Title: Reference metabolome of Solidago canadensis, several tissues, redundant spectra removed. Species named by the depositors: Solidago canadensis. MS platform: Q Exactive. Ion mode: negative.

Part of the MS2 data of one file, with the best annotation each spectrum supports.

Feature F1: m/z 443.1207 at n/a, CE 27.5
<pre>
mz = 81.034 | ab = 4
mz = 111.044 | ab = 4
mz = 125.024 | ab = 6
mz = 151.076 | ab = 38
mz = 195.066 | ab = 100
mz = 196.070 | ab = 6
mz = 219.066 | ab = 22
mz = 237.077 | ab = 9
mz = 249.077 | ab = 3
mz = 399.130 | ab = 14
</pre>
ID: Ion C19H23O12-, likely [M-H]- of C19H24O12; structure open. Likely class: Organooxygen compounds. Confidence 0.99.
Fragment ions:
399.130 C18H23O10- (CO2 lost)
237.077 C12H13O5-
219.066 C12H11O4-
195.066 C10H11O4-
151.076 C9H11O2-

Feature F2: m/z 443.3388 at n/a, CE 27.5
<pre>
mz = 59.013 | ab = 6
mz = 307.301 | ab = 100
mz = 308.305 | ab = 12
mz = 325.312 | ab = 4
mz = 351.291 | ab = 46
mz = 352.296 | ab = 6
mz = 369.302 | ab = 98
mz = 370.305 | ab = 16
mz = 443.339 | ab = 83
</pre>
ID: The ion is C25H47O6-. Confidence 1.00.
Fragment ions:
443.339 precursor
369.302 C22H41O4- (C3H6O2 lost)
351.291 C22H39O3- (C3H8O3 lost)
307.301 C21H39O-

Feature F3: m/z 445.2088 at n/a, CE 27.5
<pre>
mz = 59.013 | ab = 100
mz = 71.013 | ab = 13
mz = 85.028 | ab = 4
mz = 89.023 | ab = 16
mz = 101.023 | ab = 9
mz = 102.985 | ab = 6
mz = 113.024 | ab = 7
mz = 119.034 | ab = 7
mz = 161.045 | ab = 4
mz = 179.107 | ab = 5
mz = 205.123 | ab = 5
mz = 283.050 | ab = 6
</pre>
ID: No annotation.

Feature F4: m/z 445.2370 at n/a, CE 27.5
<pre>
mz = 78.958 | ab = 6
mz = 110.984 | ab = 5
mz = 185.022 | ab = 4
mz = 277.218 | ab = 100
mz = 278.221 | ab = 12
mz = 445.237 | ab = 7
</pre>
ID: Ion C22H38O7P-, likely [M-H]- of C22H39O7P; structure open. Likely class: Glycerophospholipids. Confidence 0.98.
Ranked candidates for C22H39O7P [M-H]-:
13% CCC=CCC=CCC=CCCCCCCCC(=O)OCC(O)COP(=O)(O)OC (in silico)
4% CCC=CCC=CCC=CCCCCCCCC(=O)OC(CO)COP(=O)(O)OC (in silico)
83% none of these
Fragment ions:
445.237 precursor
277.218 C18H29O2-
185.022 C4H10O6P-

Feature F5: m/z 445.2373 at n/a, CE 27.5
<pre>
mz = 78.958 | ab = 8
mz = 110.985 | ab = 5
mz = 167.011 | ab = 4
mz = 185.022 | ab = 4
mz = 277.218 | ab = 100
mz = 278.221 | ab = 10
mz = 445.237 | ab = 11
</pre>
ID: Ion C22H38O7P-, likely [M-H]- of C22H39O7P; structure open. Likely class: Glycerophospholipids. Confidence 0.98.
Ranked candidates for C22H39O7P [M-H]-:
13% CCC=CCC=CCC=CCCCCCCCC(=O)OCC(O)COP(=O)(O)OC (in silico)
4% CCC=CCC=CCC=CCCCCCCCC(=O)OC(CO)COP(=O)(O)OC (in silico)
83% none of these
Fragment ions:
445.237 precursor
277.218 C18H29O2-
185.022 C4H10O6P-

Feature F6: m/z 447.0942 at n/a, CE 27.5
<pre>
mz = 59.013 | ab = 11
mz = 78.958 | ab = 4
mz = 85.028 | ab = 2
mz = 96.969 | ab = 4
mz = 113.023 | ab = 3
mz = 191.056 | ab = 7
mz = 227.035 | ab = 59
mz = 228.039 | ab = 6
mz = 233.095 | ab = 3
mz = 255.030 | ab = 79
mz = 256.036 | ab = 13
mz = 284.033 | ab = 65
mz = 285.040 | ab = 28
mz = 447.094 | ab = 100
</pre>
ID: [M-H]- of Kaempferol-3-O-glucoside (C21H20O11); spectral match. O=c1c(OC2OC(CO)C(O)C(O)C2O)c(-c2ccc(O)cc2)oc2cc(O)cc(O)c12 Regioisomers cannot be ruled out by MS2. Class: Phenylpropanoids and polyketides > Flavonoids.
Fragment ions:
447.094 precursor
285.040 C15H9O6-
284.033 C15H8O6-•
227.035 C13H7O4-

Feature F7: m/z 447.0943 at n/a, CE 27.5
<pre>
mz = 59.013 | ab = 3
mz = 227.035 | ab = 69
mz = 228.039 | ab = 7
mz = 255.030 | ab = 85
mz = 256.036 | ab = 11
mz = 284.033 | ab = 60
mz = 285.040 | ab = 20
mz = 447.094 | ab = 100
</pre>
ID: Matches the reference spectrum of Kaempferol-3-O-glucoside. Formula C21H20O11, ion [M-H]-, structure O=c1c(OC2OC(CO)C(O)C(O)C2O)c(-c2ccc(O)cc2)oc2cc(O)cc(O)c12. A positional isomer or stereoisomer could give the same spectrum. Class: Flavonoids.
Fragment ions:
447.094 precursor
285.040 C15H9O6-
284.033 C15H8O6-•
227.035 C13H7O4-

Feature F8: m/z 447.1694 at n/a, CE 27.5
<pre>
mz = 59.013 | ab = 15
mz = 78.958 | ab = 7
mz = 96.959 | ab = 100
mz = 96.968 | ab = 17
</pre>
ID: No annotation.

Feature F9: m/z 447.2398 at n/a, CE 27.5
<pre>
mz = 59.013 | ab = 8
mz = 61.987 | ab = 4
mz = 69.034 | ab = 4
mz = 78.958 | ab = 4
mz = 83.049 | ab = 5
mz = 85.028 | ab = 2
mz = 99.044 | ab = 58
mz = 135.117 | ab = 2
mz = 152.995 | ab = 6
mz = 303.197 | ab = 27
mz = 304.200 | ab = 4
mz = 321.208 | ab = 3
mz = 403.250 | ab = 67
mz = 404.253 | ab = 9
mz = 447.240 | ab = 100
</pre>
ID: Ion C25H35O7-, likely [M-H]- of C25H36O7; structure open. Likely class: Prenol lipids. Confidence 0.96.
Fragment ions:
447.240 precursor
403.250 C24H35O5- (CO2 lost)
321.208 C19H29O4-
303.197 C19H27O3-

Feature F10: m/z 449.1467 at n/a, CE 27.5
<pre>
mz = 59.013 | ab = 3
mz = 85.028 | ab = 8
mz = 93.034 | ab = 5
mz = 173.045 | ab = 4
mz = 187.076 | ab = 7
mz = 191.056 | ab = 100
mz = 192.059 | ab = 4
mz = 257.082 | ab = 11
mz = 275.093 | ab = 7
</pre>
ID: Ion C22H25O10-, likely [M-H]- of C22H26O10; structure open. Confidence 0.96.
Fragment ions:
275.093 C15H15O5-
257.082 C15H13O4-
191.056 C7H11O6-
187.076 C12H11O2-

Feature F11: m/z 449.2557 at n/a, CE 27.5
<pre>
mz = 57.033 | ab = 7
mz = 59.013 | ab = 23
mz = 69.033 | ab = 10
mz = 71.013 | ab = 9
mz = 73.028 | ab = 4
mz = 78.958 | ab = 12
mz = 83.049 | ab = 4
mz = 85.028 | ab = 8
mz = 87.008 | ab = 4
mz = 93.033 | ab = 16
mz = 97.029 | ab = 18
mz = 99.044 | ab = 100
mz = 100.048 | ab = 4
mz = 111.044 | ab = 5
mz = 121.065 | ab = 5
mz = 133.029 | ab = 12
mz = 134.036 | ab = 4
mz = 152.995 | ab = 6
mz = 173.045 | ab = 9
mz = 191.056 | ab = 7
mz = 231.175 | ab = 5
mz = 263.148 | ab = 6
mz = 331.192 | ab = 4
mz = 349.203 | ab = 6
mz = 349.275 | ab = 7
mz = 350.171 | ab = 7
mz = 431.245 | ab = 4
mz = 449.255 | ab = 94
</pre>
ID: No confident match or formula.

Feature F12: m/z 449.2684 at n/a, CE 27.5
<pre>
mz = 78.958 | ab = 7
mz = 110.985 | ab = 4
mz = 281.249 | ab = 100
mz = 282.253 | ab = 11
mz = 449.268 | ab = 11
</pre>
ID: Ion C22H42O7P-, likely [M-H]- of C22H43O7P; structure open. Likely class: Glycerophospholipids. Confidence 0.98.
Ranked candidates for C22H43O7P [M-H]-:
47% CCCCCCCCC=CCCCCCCCC(=O)OCC(O)COP(=O)(O)OC
17% CCCCCCCCC=CCCCCCCCC(=O)OC(CO)COP(=O)(O)OC
4% (2-methoxy-3-phosphonooxypropyl) (Z)-octadec-9-enoate, CCCCCCCCC=CCCCCCCCC(=O)OCC(COP(=O)(O)O)OC
32% none of these
Fragment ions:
449.268 precursor
281.249 C18H33O2-
110.985 CH4O4P-

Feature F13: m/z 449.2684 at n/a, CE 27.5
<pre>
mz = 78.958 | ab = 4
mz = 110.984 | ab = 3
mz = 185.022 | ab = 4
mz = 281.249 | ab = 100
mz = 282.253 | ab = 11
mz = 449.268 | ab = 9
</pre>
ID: Ion C22H42O7P-, likely [M-H]- of C22H43O7P; structure open. Likely class: Glycerophospholipids. Confidence 0.99.
Ranked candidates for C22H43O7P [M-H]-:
47% CCCCCCCCC=CCCCCCCCC(=O)OCC(O)COP(=O)(O)OC
17% CCCCCCCCC=CCCCCCCCC(=O)OC(CO)COP(=O)(O)OC
4% (2-methoxy-3-phosphonooxypropyl) (Z)-octadec-9-enoate, CCCCCCCCC=CCCCCCCCC(=O)OCC(COP(=O)(O)O)OC
32% none of these
Fragment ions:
449.268 precursor
281.249 C18H33O2-

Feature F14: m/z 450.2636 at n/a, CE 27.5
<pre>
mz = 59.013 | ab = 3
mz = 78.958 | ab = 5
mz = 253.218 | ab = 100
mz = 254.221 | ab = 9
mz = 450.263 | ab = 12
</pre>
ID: Level 3: LPE 16:1 | C21H42NO7P | [M-H]-.
Fragment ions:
450.263 precursor
253.218 C16H29O2-

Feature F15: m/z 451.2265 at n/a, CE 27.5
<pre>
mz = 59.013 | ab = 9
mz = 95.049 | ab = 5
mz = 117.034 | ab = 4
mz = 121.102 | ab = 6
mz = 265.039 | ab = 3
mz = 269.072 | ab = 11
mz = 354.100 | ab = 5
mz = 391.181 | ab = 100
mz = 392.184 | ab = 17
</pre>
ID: No confident match or formula.

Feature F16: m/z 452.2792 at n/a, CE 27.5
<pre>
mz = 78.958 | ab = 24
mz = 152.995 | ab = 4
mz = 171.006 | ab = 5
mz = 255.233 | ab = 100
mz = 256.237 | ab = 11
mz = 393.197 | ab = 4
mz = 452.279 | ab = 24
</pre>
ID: Lipid: LPE 16:0 (C21H44NO7P, [M-H]-).
Fragment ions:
452.279 precursor
255.233 C16H31O2-
171.006 C3H8O6P-
152.995 C3H6O5P-

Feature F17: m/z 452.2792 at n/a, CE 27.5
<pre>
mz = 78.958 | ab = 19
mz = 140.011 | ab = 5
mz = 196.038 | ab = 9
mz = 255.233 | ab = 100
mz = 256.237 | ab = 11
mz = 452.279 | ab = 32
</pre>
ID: [M-H]- of LPE 16:0, C21H44NO7P (rule-based lipid annotation). The spectrum gives chain length, not branching or attachment site.
Fragment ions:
452.279 precursor
255.233 C16H31O2-
196.038 C5H11NO5P-
140.011 C2H7NO4P-

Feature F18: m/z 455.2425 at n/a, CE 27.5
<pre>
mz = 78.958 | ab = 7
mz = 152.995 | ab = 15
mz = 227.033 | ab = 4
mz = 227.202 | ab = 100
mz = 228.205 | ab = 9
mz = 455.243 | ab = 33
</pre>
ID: LPG 14:0, C20H41O9P, [M-H]-; lysophosphatidylglycerol by its class-specific fragments.
Fragment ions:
455.243 precursor
227.202 C14H27O2-
152.995 C3H6O5P-

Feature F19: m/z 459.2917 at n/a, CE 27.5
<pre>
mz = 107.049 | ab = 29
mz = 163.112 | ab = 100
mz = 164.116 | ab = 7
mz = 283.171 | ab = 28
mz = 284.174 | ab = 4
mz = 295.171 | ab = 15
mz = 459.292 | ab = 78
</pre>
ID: Ion C31H39O3-, likely [M-H]- of C31H40O3; structure open. Likely class: Benzene and substituted derivatives. Confidence 1.00.
Ranked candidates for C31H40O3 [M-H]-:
48% Cc1cc(Cc2cc(C)cc(C(C)(C)C)c2O)c(O)c(Cc2cc(C)cc(C(C)(C)C)c2O)c1
5% CCCCc1cc(C)cc(Cc2cc(C)cc(Cc3cc(C)cc(CCCC)c3O)c2O)c1O
47% none of these
Fragment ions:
459.292 precursor
295.171 C20H23O2-
283.171 C19H23O2-
163.112 C11H15O-

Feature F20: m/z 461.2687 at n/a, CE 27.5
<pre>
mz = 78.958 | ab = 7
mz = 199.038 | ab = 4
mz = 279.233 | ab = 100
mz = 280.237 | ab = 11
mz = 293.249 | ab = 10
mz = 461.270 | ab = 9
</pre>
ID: Ion C23H42O7P-, likely [M-H]- of C23H43O7P; structure open. Likely class: Glycerophospholipids. Confidence 0.98.
Ranked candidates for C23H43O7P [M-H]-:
50% CCCCCC=CCC=CCCCCCCCC(=O)OCC(O)COP(=O)(O)OCC
4% CCCCCC=CCC=CCCCCCCCC(=O)OC(CO)COP(=O)(O)OCC (in silico)
46% none of these
Fragment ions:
461.270 precursor
293.249 C19H33O2-
279.233 C18H31O2-

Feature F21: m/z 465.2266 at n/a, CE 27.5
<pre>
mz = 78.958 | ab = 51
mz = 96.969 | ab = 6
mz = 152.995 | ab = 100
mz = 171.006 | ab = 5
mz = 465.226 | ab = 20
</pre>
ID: Unassigned.

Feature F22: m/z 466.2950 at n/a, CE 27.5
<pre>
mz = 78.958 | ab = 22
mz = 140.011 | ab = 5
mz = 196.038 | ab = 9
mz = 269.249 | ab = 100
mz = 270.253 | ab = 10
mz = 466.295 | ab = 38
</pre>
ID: Fragments are those of a lysophosphatidylethanolamine. Mass fits LPE 17:0, C22H46NO7P, as [M-H]-.
Fragment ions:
466.295 precursor
269.249 C17H33O2-
196.038 C5H11NO5P-
140.011 C2H7NO4P-
